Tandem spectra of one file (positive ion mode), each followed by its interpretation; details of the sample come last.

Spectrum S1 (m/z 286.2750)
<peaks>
86.0588, 5
100.0751, 5 "C5H10NO+"
251.1945, 10
251.2375, 5 "C17H31O+ loss of H2O + NH3"
268.2635, 100 "C17H34NO+ loss of H2O"
268.2983, 6
269.1016, 3
269.1612, 5
269.2100, 14
269.2517, 9
286.2743, 95 "C17H36NO2+ (precursor)"
</peaks>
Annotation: Ion C17H36NO2+, likely [M+H]+ of C17H35NO2; structure open. (p = 0.93). It comes off at 2.3 min.

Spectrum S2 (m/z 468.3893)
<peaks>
89.0607, 10
133.0851, 16
177.1114, 9
239.1503, 2
283.1748, 77 "C12H27O7+"
451.3628, 31 "C24H51O7+ loss of NH3"
468.3890, 100 "C24H54NO7+ (precursor)"
</peaks>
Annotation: Ion C24H54NO7+, likely [M+NH4]+ of C24H50O7; structure open. Likely class: Organooxygen compounds. (p = 0.98). It comes off at 1.7 min.
Candidates for C24H50O7 [M+NH4]+, with the chance of each: Hexaethylene glycol monododecyl ether, CCCCCCCCCCCCOCCOCCOCCOCCOCCOCCO 45%; CCCCCCCCCCC(C)OCCOCCOCCOCCOCCOCCO (in silico) 4%; CCCCCCCC(CCCC)OCCOCCOCCOCCOCCOCCO 3%; none of these 48%

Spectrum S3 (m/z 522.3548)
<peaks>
104.1071, 4 "C5H14NO+"
124.9999, 1 "C2H6O4P+"
184.0726, 33 "C5H15NO4P+"
339.2889, 1
504.3431, 11 "C26H51NO6P+ loss of H2O"
520.6915, 1
522.3541, 100 "C26H53NO7P+ (precursor)"
</peaks>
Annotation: LPC 18:1, C26H52NO7P, [M+H]+; lysophosphatidylcholine by its class-specific fragments. Double-bond position and branching are not determined. It comes off at 1.7 min.

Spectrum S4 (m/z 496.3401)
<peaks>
86.0976, 1
104.1076, 5 "C5H14NO+"
124.9997, 2 "C2H6O4P+"
184.0729, 33 "C5H15NO4P+"
313.2752, 2 "C19H37O3+"
478.3280, 12 "C24H49NO6P+ loss of H2O"
494.7683, 1
496.3381, 100 "C24H51NO7P+ (precursor)"
</peaks>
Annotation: LPC 16:0, C24H50NO7P, [M+H]+; lysophosphatidylcholine by its class-specific fragments. It comes off at 1.5 min.

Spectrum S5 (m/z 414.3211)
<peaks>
89.0609, 4
121.0639, 11 "C8H9O+"
133.0859, 5
165.0906, 11 "C10H13O2+"
209.1178, 4
271.1540, 82 "C14H23O5+"
397.2937, 100 "C23H41O5+ loss of NH3"
414.3196, 82 "C23H44NO5+ (precursor)"
</peaks>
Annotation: Ion C23H44NO5+, likely [M+NH4]+ of C23H40O5; structure open. (p = 0.93). It comes off at 1.5 min.
Candidates for C23H40O5 [M+NH4]+, with the chance of each: CCCCCCC(C)(C)c1ccc(OCCOCCOCCOCCO)cc1 30%; none of these 70%

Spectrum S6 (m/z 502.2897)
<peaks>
88.1125, 3
119.0852, 1
120.9689, 1 "C2H2O4P+"
146.0021, 1
247.2018, 2
291.2347, 2
339.2883, 5
339.3107, 1
359.2178, 2
361.2715, 1 "C21H38NaO3+"
405.3604, 2
422.3723, 2
441.2424, 7
443.2557, 5
459.2478, 34 "C21H41NaO7P+ loss of C2H5N"
485.3445, 6
502.2932, 100 "C23H46NNaO7P+ (precursor)"
</peaks>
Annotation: Level 3: C23H46NO7P | [M+Na]+ | LPE 18:1 or isomer. (lysophosphatidylethanolamine). It comes off at 1.8 min.

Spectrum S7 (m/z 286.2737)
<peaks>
238.2520, 12 "C16H32N+ loss of CH4O2"
250.2479, 4
251.1983, 14
251.2386, 7 "C17H31O+ loss of H2O + NH3"
268.2621, 100 "C17H34NO+ loss of H2O"
269.2112, 11
269.2479, 13 "C17H33O2+ loss of NH3"
286.2737, 28 "C17H36NO2+ (precursor)"
</peaks>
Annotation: Ion C17H36NO2+, likely [M+H]+ of C17H35NO2; structure open. (p = 0.94). It comes off at 1.4 min.

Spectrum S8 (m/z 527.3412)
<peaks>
122.0710, 20 "C6H8N3+"
126.0357, 1
219.1749, 1 "C15H23O+"
404.2561, 1
406.2759, 23
406.3200, 1 "C27H40N3+"
467.1508, 2
510.4298, 1
527.3384, 100 "C30H47N4O2S+ (precursor)"
</peaks>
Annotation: Ion C30H47N4O2S+, likely [M]+ of C30H47N4O2S; structure open. (p = 0.93). It comes off at 1.5 min.
Candidates for C30H47N4O2S [M]+, with the chance of each: CCCCCC=CCC=CCCCCCCCC(=O)OCCc1sc[n+](Cc2cnc(C)nc2N)c1C (in silico) 13%; CCCCCC=CCC=CCCCCCCCC(=O)Nc1nc(C)ncc1C[n+]1csc(CCO)c1C (in silico) 6%; none of these 81%

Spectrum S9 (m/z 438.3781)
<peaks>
89.0606, 16
133.0861, 27
177.1123, 8
195.1227, 4
239.1494, 100 "C10H23O6+"
421.3532, 56 "C23H49O6+ loss of NH3"
438.3793, 78 "C23H52NO6+ (precursor)"
</peaks>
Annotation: Ion C23H52NO6+, likely [M+NH4]+ of C23H48O6; structure open. (p = 0.98). It comes off at 2.1 min.
Candidates for C23H48O6 [M+NH4]+, with the chance of each: 2-[2-[2-[2-(2-tridecoxyethoxy)ethoxy]ethoxy]ethoxy]ethanol, CCCCCCCCCCCCCOCCOCCOCCOCCOCCO 20%; CCCCCCCCCCCC(C)OCCOCCOCCOCCOCCO (in silico) 8%; CC(C)CC(C)CCCC(C)CCOCCOCCOCCOCCOCCO 3%; none of these 69%

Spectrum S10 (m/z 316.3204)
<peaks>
57.0734, 1
60.0455, 1
70.0663, 1
87.0447, 3 "C4H7O2+"
88.0764, 1 "C4H10NO+"
95.0866, 1 "C7H11+"
256.2620, 9 "C16H34NO+ loss of C3H8O"
257.2422, 1
267.2289, 1
268.2985, 4 "C18H38N+ loss of CH4O2"
280.2998, 3 "C19H38N+ loss of 2 H2O"
281.2484, 2
298.3097, 20 "C19H40NO+ loss of H2O"
299.2554, 2
299.2879, 1
316.3188, 100 "C19H42NO2+ (precursor)"
</peaks>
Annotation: Ion C19H42NO2+, likely [M+H]+ of C19H41NO2; structure open. (p = 0.98). It comes off at 2.0 min.

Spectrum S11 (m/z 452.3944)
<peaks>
89.0606, 14
133.0860, 22
177.1115, 6
195.1242, 3
239.1488, 100 "C10H23O6+"
435.3675, 52 "C24H51O6+ loss of NH3"
452.3941, 99 "C24H54NO6+ (precursor)"
</peaks>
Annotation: Ion C24H54NO6+, likely [M+NH4]+ of C24H50O6; structure open. Likely class: Organooxygen compounds. (p = 0.98). It comes off at 2.6 min.
Candidates for C24H50O6 [M+NH4]+, with the chance of each: CCCCCCCCCCCCCCOCCOCCOCCOCCOCCO 43%; CCCCCCCCCCCCC(C)OCCOCCOCCOCCOCCO (in silico) 5%; none of these 52%

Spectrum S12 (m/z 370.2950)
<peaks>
71.0865, 4 "C5H11+"
89.0612, 4
121.0643, 16 "C8H9O+"
133.0872, 6
142.0752, 10
157.0999, 33
165.0904, 18 "C10H13O2+"
203.1056, 5 "C13H15O2+"
203.1426, 7 "C14H19O+"
227.1268, 100 "C12H19O4+"
335.3037, 4
352.3264, 5
353.2711, 16 "C21H37O4+ loss of NH3"
370.2930, 55 "C21H40NO4+ (precursor)"
</peaks>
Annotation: Ion C21H40NO4+, likely [M+NH4]+ of C21H36O4; structure open. (p = 0.99). It comes off at 1.6 min.
Candidates for C21H36O4 [M+NH4]+, with the chance of each: CCCCCCC(C)(C)c1ccc(OCCOCCOCCO)cc1 38%; none of these 62%

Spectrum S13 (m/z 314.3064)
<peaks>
266.2841, 9 "C18H36N+ loss of CH4O2"
278.2847, 6 "C19H36N+ loss of 2 H2O"
296.2949, 100 "C19H38NO+ loss of H2O"
314.3068, 26 "C19H40NO2+ (precursor)"
</peaks>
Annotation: Ion C19H40NO2+, likely [M+H]+ of C19H39NO2; structure open. (p = 0.97). It comes off at 1.9 min.

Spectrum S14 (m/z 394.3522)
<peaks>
89.0606, 15
133.0858, 19
151.0963, 4 "C6H15O4+"
177.1115, 5
195.1226, 100 "C8H19O5+"
377.3265, 72 "C21H45O5+ loss of NH3"
394.3531, 54 "C21H48NO5+ (precursor)"
</peaks>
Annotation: Ion C21H48NO5+, likely [M+NH4]+ of C21H44O5; structure open. (p = 0.95). It comes off at 2.2 min.
Candidates for C21H44O5 [M+NH4]+, with the chance of each: 2-[2-[2-(2-tridecoxyethoxy)ethoxy]ethoxy]ethanol, CCCCCCCCCCCCCOCCOCCOCCOCCO 26%; 2-[2-[2-[2-(11-methyldodecoxy)ethoxy]ethoxy]ethoxy]ethanol, CC(C)CCCCCCCCCCOCCOCCOCCOCCO 3%; none of these 71%

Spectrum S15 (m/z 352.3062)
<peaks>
74.0971, 4
89.0591, 6
133.0856, 7
195.1223, 34 "C8H19O5+"
335.2780, 100 "C18H39O5+ loss of NH3"
352.3072, 34 "C18H42NO5+ (precursor)"
</peaks>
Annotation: Ion C18H42NO5+, likely [M+NH4]+ of C18H38O5; structure open. (p = 0.92). It comes off at 1.2 min.
Candidates for C18H38O5 [M+NH4]+, with the chance of each: 2-[2-[2-(2-decoxyethoxy)ethoxy]ethoxy]ethanol, CCCCCCCCCCOCCOCCOCCOCCO 49%; 2-[2-[2-[2-(8-methylnonoxy)ethoxy]ethoxy]ethoxy]ethanol, CC(C)CCCCCCCOCCOCCOCCOCCO 4%; none of these 47%

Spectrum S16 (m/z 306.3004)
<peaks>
71.0865, 3
89.0599, 32
107.0710, 100 "C4H11O3+"
219.1770, 4
227.2023, 3
276.2828, 7
289.2735, 94 "C17H37O3+ loss of NH3"
306.2988, 54 "C17H40NO3+ (precursor)"
</peaks>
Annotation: Ion C17H40NO3+, likely [M+NH4]+ of C17H36O3; structure open. Likely class: Organooxygen compounds. (p = 0.95). It comes off at 2.3 min.
Candidates for C17H36O3 [M+NH4]+, with the chance of each: 2-(2-tridecoxyethoxy)ethanol, CCCCCCCCCCCCCOCCOCCO 44%; 2-[2-(11-methyldodecoxy)ethoxy]ethanol, CC(C)CCCCCCCCCCOCCOCCO 3%; none of these 53%

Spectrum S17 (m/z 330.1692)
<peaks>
91.0551, 74 "C7H7+"
149.0227, 100 "C8H5O3+"
205.0852, 45 "C12H13O3+"
239.0712, 7
269.2682, 5
313.1440, 91 "C19H21O4+ loss of NH3"
330.1711, 6 "C19H24NO4+ (precursor)"
</peaks>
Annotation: [M+NH4]+ of C19H20O4: Benzyl butyl phthalate, CCCCOC(=O)c1ccccc1C(=O)OCc1ccccc1, or an isomer much like it. (p = 0.99). It comes off at 1.1 min.
Candidates for C19H20O4 [M+NH4]+, with the chance of each: Benzyl butyl phthalate, CCCCOC(=O)c1ccccc1C(=O)OCc1ccccc1 99%; none of these 1%

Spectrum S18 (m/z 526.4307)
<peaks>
89.0607, 7
133.0863, 14
177.1118, 7
221.1385, 2
239.1484, 2
283.1766, 2 "C12H27O7+"
327.2022, 58 "C14H31O8+"
509.4052, 14 "C27H57O8+ loss of NH3"
526.4311, 100 "C27H60NO8+ (precursor)"
</peaks>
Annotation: Ion C27H60NO8+, likely [M+NH4]+ of C27H56O8; structure open. Likely class: Organooxygen compounds. (p = 0.92). It comes off at 2.0 min.

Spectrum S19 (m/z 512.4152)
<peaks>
89.0601, 6 "C4H9O2+"
133.0859, 13 "C6H13O3+"
177.1103, 7
221.1368, 2 "C10H21O5+"
239.1497, 2
283.1761, 2 "C12H27O7+"
327.2016, 53 "C14H31O8+"
495.3891, 16 "C26H55O8+ loss of NH3"
512.4153, 100 "C26H58NO8+ (precursor)"
</peaks>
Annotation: Ion C26H58NO8+, likely [M+NH4]+ of C26H54O8; structure open. Likely class: Organooxygen compounds. (p = 0.97). It comes off at 1.6 min.
Candidates for C26H54O8 [M+NH4]+, with the chance of each: Dodecylheptaglycol, CCCCCCCCCCCCOCCOCCOCCOCCOCCOCCOCCO 18%; CCCCCCCCCCC(C)OCCOCCOCCOCCOCCOCCOCCO (in silico) 7%; CCCCCCCC(CCCC)OCCOCCOCCOCCOCCOCCOCCO 6%; none of these 69%

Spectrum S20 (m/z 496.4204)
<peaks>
89.0605, 8
133.0857, 14
177.1114, 8
239.1478, 2
283.1742, 69 "C12H27O7+"
479.3939, 23 "C26H55O7+ loss of NH3"
496.4192, 100 "C26H58NO7+ (precursor)"
</peaks>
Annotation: Ion C26H58NO7+, likely [M+NH4]+ of C26H54O7; structure open. Likely class: Organooxygen compounds. (p = 0.99). It comes off at 2.4 min.
Candidates for C26H54O7 [M+NH4]+, with the chance of each: 3,6,9,12,15,18-Hexaoxadotriacontan-1-ol, CCCCCCCCCCCCCCOCCOCCOCCOCCOCCOCCO 30%; CCCCCCCCCCCCC(C)OCCOCCOCCOCCOCCOCCO (in silico) 7%; none of these 63%

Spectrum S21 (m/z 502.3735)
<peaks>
89.0614, 2
121.0650, 3 "C8H9O+"
133.0857, 4
165.0911, 3 "C10H13O2+"
177.1116, 2
209.1155, 2
247.2038, 4
291.2298, 8
335.2594, 2
359.2046, 19 "C18H31O7+"
485.3472, 59 "C27H49O7+ loss of NH3"
502.3728, 100 "C27H52NO7+ (precursor)"
</peaks>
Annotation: Ion C27H52NO7+, likely [M+NH4]+ of C27H48O7; structure open. Likely class: Benzene and substituted derivatives. (p = 0.90). It comes off at 1.5 min.
Candidates for C27H48O7 [M+NH4]+, with the chance of each: CCCCCCC(C)(C)c1ccc(OCCOCCOCCOCCOCCOCCO)cc1 13%; CCCCCCCCCc1ccc(OCCOCCOCCOCCOCCOCCO)cc1 12%; none of these 75%

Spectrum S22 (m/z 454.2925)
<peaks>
282.2789, 7 "C18H36NO+"
293.1797, 4
313.2741, 68 "C19H37O3+"
393.2364, 4
413.2643, 7 "C19H42O7P+ loss of C2H3N"
436.2782, 28
454.2915, 100 "C21H45NO7P+ (precursor)"
</peaks>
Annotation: LPE 16:0, C21H44NO7P, [M+H]+; lysophosphatidylethanolamine by its class-specific fragments. It comes off at 1.7 min.

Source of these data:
Sample origin: Homo sapiens
Method: positive mode QTOF lipidomics
Genotype: PPP1R3B knockdown (shRNA 2640)
Material: cultured hepatoma cells
Strain: HuH-7 Lok
Treatment: oleic acid 200 uM
Medium: delipidated serum DMEM
Time: 24 h
Study: Metabolomics Workbench ST000678 - GNPS - Functional genomics study on Non Alcoholic fatty liver disease (NAFLD)
Accession: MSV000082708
